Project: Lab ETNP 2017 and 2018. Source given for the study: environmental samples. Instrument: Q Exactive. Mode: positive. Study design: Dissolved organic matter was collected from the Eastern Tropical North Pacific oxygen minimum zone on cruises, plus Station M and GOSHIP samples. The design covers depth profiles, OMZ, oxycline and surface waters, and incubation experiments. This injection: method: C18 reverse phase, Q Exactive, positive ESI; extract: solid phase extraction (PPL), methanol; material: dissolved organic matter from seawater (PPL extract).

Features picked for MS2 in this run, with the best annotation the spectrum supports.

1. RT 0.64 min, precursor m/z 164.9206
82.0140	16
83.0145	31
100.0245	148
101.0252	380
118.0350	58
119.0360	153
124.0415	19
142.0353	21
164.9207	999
No confident match or formula.

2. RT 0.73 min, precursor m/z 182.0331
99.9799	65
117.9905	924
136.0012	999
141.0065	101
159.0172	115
No confident match or formula.

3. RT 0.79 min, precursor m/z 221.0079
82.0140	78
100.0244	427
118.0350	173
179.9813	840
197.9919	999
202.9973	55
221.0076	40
Unknown.

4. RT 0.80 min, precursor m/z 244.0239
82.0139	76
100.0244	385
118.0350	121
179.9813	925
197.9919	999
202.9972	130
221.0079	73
Not annotated.

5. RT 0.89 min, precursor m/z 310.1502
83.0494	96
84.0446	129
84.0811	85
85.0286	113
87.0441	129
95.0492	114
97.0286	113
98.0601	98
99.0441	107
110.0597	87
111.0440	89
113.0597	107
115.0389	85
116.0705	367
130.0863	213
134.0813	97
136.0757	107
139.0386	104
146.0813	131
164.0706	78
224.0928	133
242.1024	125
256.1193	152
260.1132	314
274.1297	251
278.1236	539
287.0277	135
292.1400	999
Ion C12H24NO8+, likely [M+H]+ of C12H23NO8; structure open. Class: Organooxygen compounds.
Assigned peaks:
- 292.1400 C12H22NO7+ (loss of H2O)
- 278.1236 C11H20NO7+ (loss of CH4O)
- 260.1132 C11H18NO6+ (loss of CH6O2)
- 242.1024 C11H16NO5+ (loss of CH8O3)
- 164.0706 C9H10NO2+ (loss of C3H14O6)
- 146.0813 C6H12NO3+ (loss of C6H12O5)
- 139.0386 C7H7O3+ (loss of C5H17NO5)
- 136.0757 C8H10NO+ (loss of C4H14O7)
- 134.0813 C5H12NO3+ (loss of C7H12O5)
- 130.0863 C6H12NO2+ (loss of C6H12O6)
- 116.0705 C5H10NO2+ (loss of C7H14O6)
- 115.0389 C5H7O3+ (loss of C7H17NO5)
- 113.0597 C6H9O2+ (loss of C6H15NO6)
- 111.0440 C6H7O2+ (loss of C6H17NO6)
- 110.0597 C6H8NO+
- 99.0441 C5H7O2+
- 98.0601 C5H8NO+
- 97.0286 C5H5O2+
- 95.0492 C6H7O+
- 87.0441 C4H7O2+
- 85.0286 C4H5O2+
- 84.0811 C5H10N+
- 84.0446 C4H6NO+
- 83.0494 C5H7O+

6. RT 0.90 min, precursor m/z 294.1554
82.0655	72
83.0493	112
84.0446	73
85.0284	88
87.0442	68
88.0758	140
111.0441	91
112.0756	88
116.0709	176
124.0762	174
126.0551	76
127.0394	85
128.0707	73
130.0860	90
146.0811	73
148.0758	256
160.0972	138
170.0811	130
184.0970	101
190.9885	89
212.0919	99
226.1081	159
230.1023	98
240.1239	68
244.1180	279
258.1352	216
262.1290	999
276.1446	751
Ion C12H24NO7+, likely [M+H]+ of C12H23NO7; structure open.
Assigned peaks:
- 276.1446 C12H22NO6+ (loss of H2O)
- 262.1290 C11H20NO6+ (loss of CH4O)
- 244.1180 C11H18NO5+ (loss of CH6O2)
- 240.1239 C12H18NO4+ (loss of 3 H2O)
- 230.1023 C10H16NO5+ (loss of C2H8O2)
- 226.1081 C11H16NO4+ (loss of CH8O3)
- 212.0919 C10H14NO4+ (loss of C2H10O3)
- 184.0970 C9H14NO3+ (loss of C3H10O4)
- 160.0972 C7H14NO3+ (loss of C5H10O4)
- 148.0758 C9H10NO+ (loss of C3H14O6)
- 146.0811 C6H12NO3+ (loss of C6H12O4)
- 130.0860 C6H12NO2+ (loss of C6H12O5)
- 128.0707 C6H10NO2+ (loss of C6H14O5)
- 127.0394 C6H7O3+ (loss of C6H17NO4)
- 126.0551 C6H8NO2+ (loss of C6H16O5)
- 124.0762 C7H10NO+ (loss of C5H14O6)
- 116.0709 C5H10NO2+ (loss of C7H14O5)
- 112.0756 C6H10NO+ (loss of C6H14O6)
- 111.0441 C6H7O2+ (loss of C6H17NO5)
- 88.0758 C4H10NO+
- 87.0442 C4H7O2+
- 85.0284 C4H5O2+
- 84.0446 C4H6NO+
- 83.0493 C5H7O+
- 82.0655 C5H8N+

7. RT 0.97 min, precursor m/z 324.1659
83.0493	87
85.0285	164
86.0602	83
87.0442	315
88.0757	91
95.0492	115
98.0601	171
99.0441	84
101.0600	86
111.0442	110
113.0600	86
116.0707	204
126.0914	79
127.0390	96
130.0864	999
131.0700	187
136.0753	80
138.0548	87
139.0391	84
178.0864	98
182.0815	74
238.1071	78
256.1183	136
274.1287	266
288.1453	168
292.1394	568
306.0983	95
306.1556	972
Composition C13H26NO8+; not identified further.
Assigned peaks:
- 306.1556 C13H24NO7+ (loss of H2O)
- 292.1394 C12H22NO7+ (loss of CH4O)
- 274.1287 C12H20NO6+ (loss of CH6O2)
- 256.1183 C12H18NO5+ (loss of CH8O3)
- 238.1071 C12H16NO4+ (loss of CH10O4)
- 178.0864 C10H12NO2+ (loss of C3H14O6)
- 139.0391 C7H7O3+ (loss of C6H19NO5)
- 138.0548 C7H8NO2+ (loss of C6H18O6)
- 136.0753 C8H10NO+ (loss of C5H16O7)
- 131.0700 C6H11O3+ (loss of C7H15NO5)
- 130.0864 C6H12NO2+ (loss of C7H14O6)
- 127.0390 C6H7O3+ (loss of C7H19NO5)
- 126.0914 C7H12NO+ (loss of C6H14O7)
- 116.0707 C5H10NO2+
- 113.0600 C6H9O2+
- 111.0442 C6H7O2+
- 101.0600 C5H9O2+
- 99.0441 C5H7O2+
- 98.0601 C5H8NO+
- 95.0492 C6H7O+
- 88.0757 C4H10NO+
- 87.0442 C4H7O2+
- 86.0602 C4H8NO+
- 85.0285 C4H5O2+
- 83.0493 C5H7O+

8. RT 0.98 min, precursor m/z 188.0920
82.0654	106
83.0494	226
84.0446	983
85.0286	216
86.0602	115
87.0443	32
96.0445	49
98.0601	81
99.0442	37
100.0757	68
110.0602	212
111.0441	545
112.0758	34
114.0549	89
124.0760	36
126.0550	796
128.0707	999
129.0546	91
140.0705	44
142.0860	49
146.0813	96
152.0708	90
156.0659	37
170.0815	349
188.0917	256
Composition C8H14NO4+; not identified further. Class: Organooxygen compounds.
Assigned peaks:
- 188.0917 C8H14NO4+ precursor
- 170.0815 C8H12NO3+ (loss of H2O)
- 152.0708 C8H10NO2+ (loss of 2 H2O)
- 146.0813 C6H12NO3+ (loss of C2H2O)
- 142.0860 C7H12NO2+ (loss of CH2O2)
- 140.0705 C7H10NO2+ (loss of CH4O2)
- 129.0546 C6H9O3+ (loss of C2H5NO)
- 128.0707 C6H10NO2+ (loss of C2H4O2)
- 126.0550 C6H8NO2+ (loss of C2H6O2)
- 114.0549 C5H8NO2+ (loss of C3H6O2)
- 111.0441 C6H7O2+ (loss of C2H7NO2)
- 110.0602 C6H8NO+ (loss of C2H6O3)
- 100.0757 C5H10NO+ (loss of C3H4O3)
- 98.0601 C5H8NO+ (loss of C3H6O3)
- 96.0445 C5H6NO+ (loss of C3H8O3)
- 86.0602 C4H8NO+ (loss of C4H6O3)
- 85.0286 C4H5O2+ (loss of C4H9NO2)
- 84.0446 C4H6NO+ (loss of C4H8O3)
- 83.0494 C5H7O+ (loss of C3H7NO3)
- 82.0654 C5H8N+ (loss of C3H6O4)

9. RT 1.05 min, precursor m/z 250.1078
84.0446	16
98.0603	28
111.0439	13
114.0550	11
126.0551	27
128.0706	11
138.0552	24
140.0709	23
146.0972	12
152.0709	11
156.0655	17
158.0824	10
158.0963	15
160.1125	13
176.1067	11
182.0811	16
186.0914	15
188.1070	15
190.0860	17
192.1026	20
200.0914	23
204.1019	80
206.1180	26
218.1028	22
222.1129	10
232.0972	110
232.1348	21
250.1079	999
Composition C13H16NO4+; not identified further.
Assigned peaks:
- 250.1079 C13H16NO4+ precursor
- 232.0972 C13H14NO3+ (loss of H2O)
- 222.1129 C12H16NO3+ (loss of CO)
- 206.1180 C12H16NO2+ (loss of CO2)
- 204.1019 C12H14NO2+ (loss of CH2O2)
- 200.0914 C9H14NO4+ (loss of C4H2)
- 192.1026 C11H14NO2+ (loss of C2H2O2)
- 190.0860 C11H12NO2+ (loss of C2H4O2)
- 188.1070 C12H14NO+ (loss of CH2O3)
- 186.0914 C12H12NO+ (loss of CH2O2 + H2O)
- 182.0811 C9H12NO3+ (loss of C4H4O)
- 176.1067 C11H14NO+ (loss of C2H2O3)
- 160.1125 C11H14N+ (loss of C2H2O4)
- 158.0963 C11H12N+ (loss of C2H4O4)
- 156.0655 C7H10NO3+ (loss of C6H6O)
- 152.0709 C8H10NO2+ (loss of C5H6O2)
- 146.0972 C10H12N+ (loss of C3H4O4)
- 140.0709 C7H10NO2+ (loss of C6H6O2)
- 138.0552 C7H8NO2+ (loss of C6H8O2)
- 128.0706 C6H10NO2+ (loss of C7H6O2)
- 126.0551 C6H8NO2+ (loss of C7H8O2)
- 114.0550 C5H8NO2+ (loss of C8H8O2)
- 111.0439 C6H7O2+ (loss of C7H9NO2)
- 98.0603 C5H8NO+ (loss of C8H8O3)
- 84.0446 C4H6NO+ (loss of C9H10O3)

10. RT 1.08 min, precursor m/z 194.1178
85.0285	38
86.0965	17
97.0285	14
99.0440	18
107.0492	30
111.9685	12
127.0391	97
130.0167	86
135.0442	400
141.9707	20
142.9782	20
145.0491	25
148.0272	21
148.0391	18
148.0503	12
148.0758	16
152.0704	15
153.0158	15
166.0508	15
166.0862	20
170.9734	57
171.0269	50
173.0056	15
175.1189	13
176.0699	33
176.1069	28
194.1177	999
Composition C11H16NO2+; not identified further.
Assigned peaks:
- 194.1177 C11H16NO2+ precursor
- 176.1069 C11H14NO+ (loss of H2O)
- 166.0862 C9H12NO2+ (loss of C2H4)
- 148.0758 C9H10NO+ (loss of C2H6O)
- 135.0442 C8H7O2+ (loss of C3H9N)
- 107.0492 C7H7O+ (loss of C4H9NO)
- 99.0440 C5H7O2+ (loss of C6H9N)
- 86.0965 C5H12N+ (loss of C6H4O2)
- 85.0285 C4H5O2+ (loss of C7H11N)

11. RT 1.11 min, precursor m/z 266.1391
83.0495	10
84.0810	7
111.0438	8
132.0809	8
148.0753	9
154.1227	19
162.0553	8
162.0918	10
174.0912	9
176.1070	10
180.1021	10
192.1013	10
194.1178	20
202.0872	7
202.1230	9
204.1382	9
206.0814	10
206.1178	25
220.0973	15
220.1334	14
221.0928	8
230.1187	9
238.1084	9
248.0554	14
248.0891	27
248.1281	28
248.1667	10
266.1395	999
Composition C14H20NO4+; not identified further.
Assigned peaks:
- 266.1395 C14H20NO4+ precursor
- 248.1281 C14H18NO3+ (loss of H2O)
- 238.1084 C12H16NO4+ (loss of C2H4)
- 220.1334 C13H18NO2+ (loss of CH2O2)
- 220.0973 C12H14NO3+ (loss of C2H6O)
- 206.1178 C12H16NO2+ (loss of C2H4O2)
- 206.0814 C11H12NO3+ (loss of C3H8O)
- 204.1382 C13H18NO+ (loss of CH2O3)
- 202.1230 C13H16NO+ (loss of CH2O2 + H2O)
- 202.0872 C12H12NO2+ (loss of C2H8O2)
- 194.1178 C11H16NO2+ (loss of C3H4O2)
- 192.1013 C11H14NO2+ (loss of C3H6O2)
- 180.1021 C10H14NO2+ (loss of C4H6O2)
- 176.1070 C11H14NO+ (loss of C3H6O3)
- 174.0912 C11H12NO+ (loss of C3H8O3)
- 162.0918 C10H12NO+ (loss of C4H8O3)
- 162.0553 C9H8NO2+ (loss of C5H12O2)
- 154.1227 C9H16NO+ (loss of C5H4O3)
- 148.0753 C9H10NO+ (loss of C5H10O3)
- 132.0809 C9H10N+ (loss of C5H10O4)
- 111.0438 C6H7O2+ (loss of C8H13NO2)
- 84.0810 C5H10N+ (loss of C9H10O4)
- 83.0495 C5H7O+ (loss of C9H13NO3)

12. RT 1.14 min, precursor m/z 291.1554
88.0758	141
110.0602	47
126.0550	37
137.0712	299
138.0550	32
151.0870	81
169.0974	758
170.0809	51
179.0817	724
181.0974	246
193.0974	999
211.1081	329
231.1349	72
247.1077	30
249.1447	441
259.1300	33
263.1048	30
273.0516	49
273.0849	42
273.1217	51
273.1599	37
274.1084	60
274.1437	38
Ion C12H23N2O6+, likely [M+H]+ of C12H22N2O6; structure open.
Assigned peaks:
- 249.1447 C10H21N2O5+ (loss of C2H2O)
- 231.1349 C10H19N2O4+ (loss of C2H4O2)
- 211.1081 C10H15N2O3+ (loss of C2H8O3)
- 193.0974 C10H13N2O2+ (loss of C2H10O4)
- 181.0974 C9H13N2O2+ (loss of C3H10O4)
- 179.0817 C9H11N2O2+ (loss of C3H12O4)
- 170.0809 C8H12NO3+ (loss of C4H11NO3)
- 169.0974 C8H13N2O2+ (loss of C4H10O4)
- 151.0870 C8H11N2O+ (loss of C4H12O5)
- 137.0712 C7H9N2O+ (loss of C5H14O5)
- 110.0602 C6H8NO+ (loss of C6H15NO5)
- 88.0758 C4H10NO+

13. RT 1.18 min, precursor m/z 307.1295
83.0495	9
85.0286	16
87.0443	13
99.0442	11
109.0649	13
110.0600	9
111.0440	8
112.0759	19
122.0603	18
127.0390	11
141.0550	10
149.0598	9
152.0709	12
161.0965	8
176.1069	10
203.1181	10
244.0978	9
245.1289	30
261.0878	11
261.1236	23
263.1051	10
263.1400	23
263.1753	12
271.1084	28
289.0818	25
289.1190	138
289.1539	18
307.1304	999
Composition C15H19N2O5+; not identified further.
Assigned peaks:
- 307.1304 C15H19N2O5+ precursor
- 289.1190 C15H17N2O4+ (loss of H2O)
- 271.1084 C15H15N2O3+ (loss of 2 H2O)
- 263.1400 C14H19N2O3+ (loss of CO2)
- 261.1236 C14H17N2O3+ (loss of CH2O2)
- 261.0878 C13H13N2O4+ (loss of C2H6O)
- 245.1289 C14H17N2O2+ (loss of CH2O3)
- 244.0978 C14H14NO3+ (loss of CH5NO2)
- 203.1181 C12H15N2O+ (loss of C3H4O4)
- 176.1069 C11H14NO+ (loss of C4H5NO4)
- 161.0965 C11H13O+ (loss of C4H6N2O4)
- 152.0709 C8H10NO2+ (loss of C7H9NO3)
- 149.0598 C9H9O2+ (loss of C6H10N2O3)
- 141.0550 C7H9O3+ (loss of C8H10N2O2)
- 127.0390 C6H7O3+ (loss of C9H12N2O2)
- 122.0603 C7H8NO+ (loss of C8H11NO4)
- 112.0759 C6H10NO+ (loss of C9H9NO4)
- 111.0440 C6H7O2+ (loss of C9H12N2O3)
- 110.0600 C6H8NO+ (loss of C9H11NO4)
- 109.0649 C7H9O+ (loss of C8H10N2O4)
- 99.0442 C5H7O2+
- 87.0443 C4H7O2+
- 85.0286 C4H5O2+
- 83.0495 C5H7O+

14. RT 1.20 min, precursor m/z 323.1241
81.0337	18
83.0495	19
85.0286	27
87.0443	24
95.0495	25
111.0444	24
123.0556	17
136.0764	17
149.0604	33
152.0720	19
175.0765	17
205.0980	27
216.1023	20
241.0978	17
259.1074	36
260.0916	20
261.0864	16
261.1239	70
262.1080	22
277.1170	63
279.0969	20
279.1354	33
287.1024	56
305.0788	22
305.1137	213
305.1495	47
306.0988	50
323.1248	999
Composition C15H19N2O6+; not identified further.
Assigned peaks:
- 323.1248 C15H19N2O6+ precursor
- 305.1137 C15H17N2O5+ (loss of H2O)
- 287.1024 C15H15N2O4+ (loss of 2 H2O)
- 279.0969 C13H15N2O5+ (loss of C2H4O)
- 262.1080 C14H16NO4+ (loss of CH3NO2)
- 261.1239 C14H17N2O3+ (loss of CH2O3)
- 261.0864 C13H13N2O4+ (loss of C2H6O2)
- 260.0916 C14H14NO4+ (loss of CH5NO2)
- 259.1074 C14H15N2O3+ (loss of CH2O2 + H2O)
- 241.0978 C14H13N2O2+ (loss of CH6O4)
- 216.1023 C13H14NO2+ (loss of C2H5NO4)
- 205.0980 C11H13N2O2+ (loss of C4H6O4)
- 149.0604 C9H9O2+ (loss of C6H10N2O4)
- 136.0764 C8H10NO+ (loss of C7H9NO5)
- 123.0556 C6H7N2O+
- 111.0444 C6H7O2+
- 95.0495 C6H7O+
- 87.0443 C4H7O2+
- 85.0286 C4H5O2+
- 83.0495 C5H7O+
- 81.0337 C5H5O+

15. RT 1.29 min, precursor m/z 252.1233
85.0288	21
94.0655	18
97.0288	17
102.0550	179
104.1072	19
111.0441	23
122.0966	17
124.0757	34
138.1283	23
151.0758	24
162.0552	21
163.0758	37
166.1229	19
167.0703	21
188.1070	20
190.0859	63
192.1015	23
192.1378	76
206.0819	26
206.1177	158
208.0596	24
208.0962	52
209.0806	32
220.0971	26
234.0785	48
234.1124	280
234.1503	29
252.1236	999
Ion C13H18NO4+, likely [M+H]+ of C13H17NO4; structure open.
Assigned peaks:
- 252.1236 C13H18NO4+ precursor
- 234.1124 C13H16NO3+ (loss of H2O)
- 220.0971 C12H14NO3+ (loss of CH4O)
- 209.0806 C11H13O4+ (loss of C2H5N)
- 208.0962 C11H14NO3+ (loss of C2H4O)
- 208.0596 C10H10NO4+ (loss of C3H8)
- 206.1177 C12H16NO2+ (loss of CH2O2)
- 206.0819 C11H12NO3+ (loss of C2H6O)
- 192.1015 C11H14NO2+ (loss of C2H4O2)
- 190.0859 C11H12NO2+ (loss of C2H6O2)
- 188.1070 C12H14NO+ (loss of CH2O2 + H2O)
- 167.0703 C9H11O3+ (loss of C4H7NO)
- 166.1229 C10H16NO+ (loss of C3H2O3)
- 163.0758 C10H11O2+ (loss of C3H7NO2)
- 162.0552 C9H8NO2+ (loss of C4H10O2)
- 151.0758 C9H11O2+ (loss of C4H7NO2)
- 138.1283 C9H16N+ (loss of C4H2O4)
- 124.0757 C7H10NO+ (loss of C6H8O3)
- 122.0966 C8H12N+ (loss of C5H6O4)
- 111.0441 C6H7O2+ (loss of C7H11NO2)
- 104.1072 C5H14NO+ (loss of C8H4O3)
- 102.0550 C4H8NO2+ (loss of C9H10O2)
- 97.0288 C5H5O2+ (loss of C8H13NO2)
- 94.0655 C6H8N+ (loss of C7H10O4)
- 85.0288 C4H5O2+ (loss of C9H13NO2)

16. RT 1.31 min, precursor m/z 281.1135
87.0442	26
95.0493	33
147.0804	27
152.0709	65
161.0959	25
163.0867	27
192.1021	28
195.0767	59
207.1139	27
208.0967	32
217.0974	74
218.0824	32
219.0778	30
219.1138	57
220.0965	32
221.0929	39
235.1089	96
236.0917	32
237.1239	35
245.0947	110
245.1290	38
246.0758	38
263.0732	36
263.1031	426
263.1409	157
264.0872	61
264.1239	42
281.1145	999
Composition C13H17N2O5+; not identified further.
Assigned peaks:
- 281.1145 C13H17N2O5+ precursor
- 264.0872 C13H14NO5+ (loss of NH3)
- 263.1031 C13H15N2O4+ (loss of H2O)
- 246.0758 C13H12NO4+ (loss of H2O + NH3)
- 237.1239 C12H17N2O3+ (loss of CO2)
- 236.0917 C12H14NO4+ (loss of CH3NO)
- 221.0929 C11H13N2O3+ (loss of C2H4O2)
- 220.0965 C12H14NO3+ (loss of CH3NO2)
- 219.1138 C12H15N2O2+ (loss of CH2O3)
- 217.0974 C12H13N2O2+ (loss of CH2O2 + H2O)
- 208.0967 C11H14NO3+ (loss of C2H3NO2)
- 195.0767 C9H11N2O3+ (loss of C4H6O2)
- 192.1021 C11H14NO2+ (loss of C2H3NO3)
- 163.0867 C9H11N2O+ (loss of C4H6O4)
- 161.0959 C11H13O+ (loss of C2H4N2O4)
- 152.0709 C8H10NO2+ (loss of C5H7NO3)
- 147.0804 C10H11O+ (loss of C3H6N2O4)
- 95.0493 C6H7O+ (loss of C7H10N2O4)
- 87.0442 C4H7O2+ (loss of C9H10N2O3)

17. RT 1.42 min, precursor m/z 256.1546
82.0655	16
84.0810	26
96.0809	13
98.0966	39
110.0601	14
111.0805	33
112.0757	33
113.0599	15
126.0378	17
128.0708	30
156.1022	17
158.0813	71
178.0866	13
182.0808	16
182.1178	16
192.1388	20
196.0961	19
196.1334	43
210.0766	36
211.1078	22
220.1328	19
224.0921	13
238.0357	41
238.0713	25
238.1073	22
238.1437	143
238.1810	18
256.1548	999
Ion formula probably C13H22NO4+.
Assigned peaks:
- 256.1548 C13H22NO4+ precursor
- 238.1437 C13H20NO3+ (loss of H2O)
- 220.1328 C13H18NO2+ (loss of 2 H2O)
- 196.1334 C11H18NO2+ (loss of C2H4O2)
- 196.0961 C10H14NO3+ (loss of C3H8O)
- 192.1388 C12H18NO+ (loss of CH2O2 + H2O)
- 182.1178 C10H16NO2+ (loss of C3H6O2)
- 182.0808 C9H12NO3+ (loss of C4H10O)
- 178.0866 C10H12NO2+ (loss of C3H10O2)
- 158.0813 C7H12NO3+ (loss of C6H10O)
- 156.1022 C8H14NO2+ (loss of C5H8O2)
- 128.0708 C6H10NO2+ (loss of C7H12O2)
- 113.0599 C6H9O2+ (loss of C7H13NO2)
- 112.0757 C6H10NO+ (loss of C7H12O3)
- 111.0805 C7H11O+ (loss of C6H11NO3)
- 110.0601 C6H8NO+ (loss of C7H14O3)
- 98.0966 C6H12N+ (loss of C7H10O4)
- 96.0809 C6H10N+ (loss of C7H12O4)
- 84.0810 C5H10N+ (loss of C8H12O4)
- 82.0655 C5H8N+ (loss of C8H14O4)

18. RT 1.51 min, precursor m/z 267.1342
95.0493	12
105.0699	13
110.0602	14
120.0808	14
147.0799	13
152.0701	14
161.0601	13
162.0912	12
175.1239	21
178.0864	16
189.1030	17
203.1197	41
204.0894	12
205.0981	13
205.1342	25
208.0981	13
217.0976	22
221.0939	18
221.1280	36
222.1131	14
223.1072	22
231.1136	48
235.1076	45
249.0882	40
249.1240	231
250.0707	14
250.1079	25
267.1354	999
Composition C13H19N2O4+; not identified further.
Assigned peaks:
- 267.1354 C13H19N2O4+ precursor
- 250.1079 C13H16NO4+ (loss of NH3)
- 249.1240 C13H17N2O3+ (loss of H2O)
- 235.1076 C12H15N2O3+ (loss of CH4O)
- 231.1136 C13H15N2O2+ (loss of 2 H2O)
- 223.1072 C11H15N2O3+ (loss of C2H4O)
- 222.1131 C12H16NO3+ (loss of CH3NO)
- 221.1280 C12H17N2O2+ (loss of CH2O2)
- 217.0976 C12H13N2O2+ (loss of CH6O2)
- 205.1342 C12H17N2O+ (loss of CH2O3)
- 205.0981 C11H13N2O2+ (loss of C2H6O2)
- 189.1030 C11H13N2O+ (loss of C2H6O3)
- 178.0864 C10H12NO2+ (loss of C3H7NO2)
- 175.1239 C11H15N2+ (loss of C2H4O4)
- 162.0912 C10H12NO+ (loss of C3H7NO3)
- 161.0601 C10H9O2+ (loss of C3H10N2O2)
- 152.0701 C8H10NO2+ (loss of C5H9NO2)
- 147.0799 C10H11O+ (loss of C3H8N2O3)
- 120.0808 C8H10N+ (loss of C5H9NO4)
- 110.0602 C6H8NO+ (loss of C7H11NO3)
- 105.0699 C8H9+ (loss of C5H10N2O4)
- 95.0493 C6H7O+ (loss of C7H12N2O3)

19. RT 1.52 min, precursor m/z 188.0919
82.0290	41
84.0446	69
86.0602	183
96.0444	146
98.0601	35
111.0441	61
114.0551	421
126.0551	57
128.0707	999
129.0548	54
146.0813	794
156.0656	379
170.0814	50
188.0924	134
Composition C8H14NO4+; not identified further. Class: Organooxygen compounds.
Assigned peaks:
- 188.0924 C8H14NO4+ precursor
- 170.0814 C8H12NO3+ (loss of H2O)
- 156.0656 C7H10NO3+ (loss of CH4O)
- 146.0813 C6H12NO3+ (loss of C2H2O)
- 129.0548 C6H9O3+ (loss of C2H5NO)
- 128.0707 C6H10NO2+ (loss of C2H4O2)
- 126.0551 C6H8NO2+ (loss of C2H6O2)
- 114.0551 C5H8NO2+ (loss of C3H6O2)
- 111.0441 C6H7O2+ (loss of C2H7NO2)
- 96.0444 C5H6NO+ (loss of C3H8O3)
- 86.0602 C4H8NO+ (loss of C4H6O3)
- 84.0446 C4H6NO+ (loss of C4H8O3)
- 82.0290 C4H4NO+ (loss of C4H10O3)

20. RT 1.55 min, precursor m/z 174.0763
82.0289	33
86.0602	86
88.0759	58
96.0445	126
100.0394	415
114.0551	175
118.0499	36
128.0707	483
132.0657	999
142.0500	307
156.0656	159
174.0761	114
Composition C7H12NO4+; not identified further. Class: Carboxylic acids and derivatives.
Assigned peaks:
- 174.0761 C7H12NO4+ precursor
- 156.0656 C7H10NO3+ (loss of H2O)
- 142.0500 C6H8NO3+ (loss of CH4O)
- 132.0657 C5H10NO3+ (loss of C2H2O)
- 128.0707 C6H10NO2+ (loss of CH2O2)
- 114.0551 C5H8NO2+ (loss of C2H4O2)
- 100.0394 C4H6NO2+ (loss of C3H6O2)
- 96.0445 C5H6NO+ (loss of C2H6O3)
- 88.0759 C4H10NO+ (loss of C3H2O3)
- 86.0602 C4H8NO+ (loss of C3H4O3)

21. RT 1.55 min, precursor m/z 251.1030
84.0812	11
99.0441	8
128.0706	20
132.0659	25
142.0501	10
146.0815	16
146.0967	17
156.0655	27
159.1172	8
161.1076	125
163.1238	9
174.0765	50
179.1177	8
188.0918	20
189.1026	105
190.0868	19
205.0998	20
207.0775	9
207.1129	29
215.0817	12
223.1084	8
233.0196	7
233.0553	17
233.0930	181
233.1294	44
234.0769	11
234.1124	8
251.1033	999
Composition C12H15N2O4+; not identified further.
Assigned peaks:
- 251.1033 C12H15N2O4+ precursor
- 234.0769 C12H12NO4+ (loss of NH3)
- 233.0930 C12H13N2O3+ (loss of H2O)
- 223.1084 C11H15N2O3+ (loss of CO)
- 215.0817 C12H11N2O2+ (loss of 2 H2O)
- 207.1129 C11H15N2O2+ (loss of CO2)
- 207.0775 C10H11N2O3+ (loss of C2H4O)
- 190.0868 C11H12NO2+ (loss of CH3NO2)
- 189.1026 C11H13N2O+ (loss of CH2O3)
- 179.1177 C10H15N2O+ (loss of C2O3)
- 174.0765 C7H12NO4+ (loss of C5H3N)
- 163.1238 C10H15N2+ (loss of C2O4)
- 161.1076 C10H13N2+ (loss of C2H2O4)
- 156.0655 C7H10NO3+ (loss of C5H5NO)
- 146.0967 C10H12N+ (loss of C2H3NO4)
- 146.0815 C6H12NO3+ (loss of C6H3NO)
- 142.0501 C6H8NO3+ (loss of C6H7NO)
- 132.0659 C5H10NO3+ (loss of C7H5NO)
- 128.0706 C6H10NO2+ (loss of C6H5NO2)
- 99.0441 C5H7O2+ (loss of C7H8N2O2)
- 84.0812 C5H10N+ (loss of C7H5NO4)

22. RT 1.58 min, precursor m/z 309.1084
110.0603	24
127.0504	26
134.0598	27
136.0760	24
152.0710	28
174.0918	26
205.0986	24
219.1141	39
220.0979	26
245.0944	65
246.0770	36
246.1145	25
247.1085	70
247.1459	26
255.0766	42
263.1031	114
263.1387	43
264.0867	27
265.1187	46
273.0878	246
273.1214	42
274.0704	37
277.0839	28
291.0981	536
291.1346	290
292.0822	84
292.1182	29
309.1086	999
Composition C14H17N2O6+; not identified further.
Assigned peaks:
- 309.1086 C14H17N2O6+ precursor
- 292.0822 C14H14NO6+ (loss of NH3)
- 291.0981 C14H15N2O5+ (loss of H2O)
- 274.0704 C14H12NO5+ (loss of H2O + NH3)
- 273.0878 C14H13N2O4+ (loss of 2 H2O)
- 265.1187 C13H17N2O4+ (loss of CO2)
- 264.0867 C13H14NO5+ (loss of CH3NO)
- 263.1031 C13H15N2O4+ (loss of CH2O2)
- 255.0766 C14H11N2O3+ (loss of 3 H2O)
- 247.1085 C13H15N2O3+ (loss of CH2O3)
- 246.0770 C13H12NO4+ (loss of CH5NO2)
- 220.0979 C12H14NO3+ (loss of C2H3NO3)
- 174.0918 C11H12NO+ (loss of C3H5NO5)
- 152.0710 C8H10NO2+ (loss of C6H7NO4)
- 136.0760 C8H10NO+ (loss of C6H7NO5)
- 134.0598 C8H8NO+ (loss of C6H9NO5)
- 127.0504 C5H7N2O2+ (loss of C9H10O4)
- 110.0603 C6H8NO+ (loss of C8H9NO5)
